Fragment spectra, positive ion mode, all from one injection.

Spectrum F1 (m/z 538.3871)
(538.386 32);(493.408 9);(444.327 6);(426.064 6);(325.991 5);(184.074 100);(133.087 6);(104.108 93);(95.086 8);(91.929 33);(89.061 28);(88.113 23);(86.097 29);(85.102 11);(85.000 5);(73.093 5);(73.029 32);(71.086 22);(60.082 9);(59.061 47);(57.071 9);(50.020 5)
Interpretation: Lipid: LPC 19:0 (C27H56NO7P, [M+H]+). Branching and the place of the chain on the backbone are not determined. Elutes at 5.5 min.
Peaks:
538.386 precursor
444.327 C24H47NO4P+ (C3H10O3 lost)
184.074 C5H15NO4P+
104.108 C5H14NO+
95.086 C7H11+
88.113 C5H14N+
86.097 C5H12N+
85.102 C6H13+
73.029 C3H5O2+
71.086 C5H11+
60.082 C3H10N+
57.071 C4H9+

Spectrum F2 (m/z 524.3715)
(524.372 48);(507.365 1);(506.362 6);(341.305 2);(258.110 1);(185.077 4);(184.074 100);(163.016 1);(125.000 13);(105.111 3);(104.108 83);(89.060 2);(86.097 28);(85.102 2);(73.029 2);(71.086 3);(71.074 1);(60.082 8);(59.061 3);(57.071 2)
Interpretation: lysophosphatidylcholine; LPC 18:0; C26H54NO7P; [M+H]+. Elutes at 5.3 min.
Peaks:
524.372 precursor
506.362 C26H53NO6P+ (H2O lost)
184.074 C5H15NO4P+
125.000 C2H6O4P+
104.108 C5H14NO+
86.097 C5H12N+
60.082 C3H10N+

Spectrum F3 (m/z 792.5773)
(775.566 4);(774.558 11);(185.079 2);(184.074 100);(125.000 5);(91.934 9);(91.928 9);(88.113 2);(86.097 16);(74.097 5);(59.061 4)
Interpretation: [M+H]+ of PC 34:1;O2, C42H82NO10P. Confidence 0.92. Elutes at 5.4 min.
Peaks:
184.074 C5H15NO4P+
125.000 C2H6O4P+
86.097 C5H12N+
74.097 C4H12N+

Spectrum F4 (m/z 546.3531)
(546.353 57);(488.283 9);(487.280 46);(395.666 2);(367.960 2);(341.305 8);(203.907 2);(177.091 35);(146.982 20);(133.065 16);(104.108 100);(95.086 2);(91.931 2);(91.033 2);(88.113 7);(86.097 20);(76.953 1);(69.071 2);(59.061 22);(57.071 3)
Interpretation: C26H54NO7P, [M+Na]+: LPC 18:0 or an isomer (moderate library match). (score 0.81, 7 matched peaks). Elutes at 5.6 min.
Peaks:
546.353 precursor
487.280 C23H45NaO7P+ (C3H9N lost)
341.305 C21H41O3+
146.982 C2H5NaO4P+
104.108 C5H14NO+
86.097 C5H12N+
57.071 C4H9+

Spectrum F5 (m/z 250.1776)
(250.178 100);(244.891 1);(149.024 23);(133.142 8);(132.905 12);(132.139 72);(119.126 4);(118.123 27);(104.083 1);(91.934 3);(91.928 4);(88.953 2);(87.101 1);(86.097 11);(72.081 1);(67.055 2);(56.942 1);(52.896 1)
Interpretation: Ion formula C13H25NNaO2+; adduct and structure open. This ion alone may not settle the call. Confidence 0.97. Elutes at 5.3 min.
Peaks:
250.178 precursor
132.139 C7H18NO+
118.123 C6H16NO+
86.097 C5H12N+

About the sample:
Species: Homo sapiens
MS platform: Q-Exactive
Preparation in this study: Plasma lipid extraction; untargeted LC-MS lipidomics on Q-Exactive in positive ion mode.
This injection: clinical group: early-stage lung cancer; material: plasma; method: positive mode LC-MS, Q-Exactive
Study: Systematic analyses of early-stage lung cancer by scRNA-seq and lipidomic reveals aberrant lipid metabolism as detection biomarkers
